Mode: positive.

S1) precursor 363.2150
121.063 (40), 133.100 (12, C10H13+), 135.081 (17, C9H11O+), 147.079 (59, C10H11O+), 159.079 (17, C11H11O+), 171.081 (100, C12H11O+), 172.077 (16), 173.097 (44), 185.095 (16, C13H13O+), 187.109 (17), 207.118 (13), 211.112 (16), 223.114 (30), 266.167 (19), 267.171 (54, C19H23O+ (loss of C2H8O4)), 291.173 (11, C21H23O+ (loss of H8O4)), 309.183 (16, C21H25O2+ (loss of 3 H2O)), 345.200 (13)
Result: C21H30O5, [M+H]+: 20beta-Dihydroprednisolone or an isomer (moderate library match). C(O)(CO)C1(O)CCC2C3CCC4=CC(=O)C=CC4(C)C3C(O)CC21C. Compound class: Lipids and lipid-like molecules > Steroids and steroid derivatives. RT 3.8 min.

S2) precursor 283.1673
97.063 (16), 119.086 (11, C9H11+), 135.082 (13), 147.079 (100, C10H11O+), 159.079 (15, C11H11O+), 171.080 (24, C12H11O+), 173.096 (36, C12H13O+), 184.082 (10), 185.094 (8, C13H13O+ (loss of C6H10O)), 187.115 (10), 199.111 (8, C14H15O+ (loss of C5H8O)), 200.113 (8), 208.087 (9), 223.091 (7), 223.114 (14), 224.119 (8), 265.157 (15, C19H21O+ (loss of H2O)), 283.171 (9, C19H23O2+ precursor)
Result: Ion formula C19H23O2+; adduct and structure open. RT 4.4 min.
Possible structures (probability): CC12C=CC(=O)C=C1CCC1C2C(O)CC2(C)C(=O)CCC12 as [M+H-H2O]+ (0.25) | CC12C=CC(=O)C=C1CCC1C2=CCC2(C)C(=O)CCC12 as [M+H]+ (0.17) | COc1ccc2c(c1)CCC1(O)C2CCC2(C)C(=O)CCC21 as [M+H-H2O]+ (0.03) | none of these (0.55)

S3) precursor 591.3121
199.019 (4, C6H8NaO6+), 357.273 (5, C22H38NaO2+), 415.280 (100, C24H40NaO4+), 416.285 (26), 417.285 (5), 433.291 (16), 434.297 (4), 449.254 (3, C25H37O7+), 456.305 (3), 591.313 (10, C30H48NaO10+ precursor)
Result: [M+Na]+ of C30H48O10; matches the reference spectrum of C1CC2(C)C(CCC3C2CC(O)C2(C)C(C(C)CCC(=O)O)CCC32)CC1OC1OC(C(=O)O)C(O)C(O)C1O. A positional isomer or stereoisomer could give the same spectrum. RT 5.0 min.

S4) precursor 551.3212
149.132 (14, C11H17+), 161.133 (8, C12H17+), 163.149 (12, C12H19+), 184.071 (17), 189.166 (7), 195.137 (13, C12H19O2+), 211.144 (7), 215.179 (17, C16H23+), 221.154 (15, C14H21O2+), 229.161 (7), 235.170 (6, C15H23O2+), 247.168 (17, C16H23O2+), 261.183 (7, C17H25O2+), 275.200 (7, C18H27O2+), 321.258 (15, C24H33+), 339.262 (17), 357.278 (100, C24H37O2+), 358.280 (34)
Result: C30H47O9+; most likely C30H46O9 as [M+H]+. No structure assigned. Class: Steroids and steroid derivatives. RT 5.0 min.

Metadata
Source given for the study: animalia
Instrument: maXis
Preparation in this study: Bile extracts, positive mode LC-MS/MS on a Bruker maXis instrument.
Method: positive mode LC-MS/MS, maXis
Material: bile
Data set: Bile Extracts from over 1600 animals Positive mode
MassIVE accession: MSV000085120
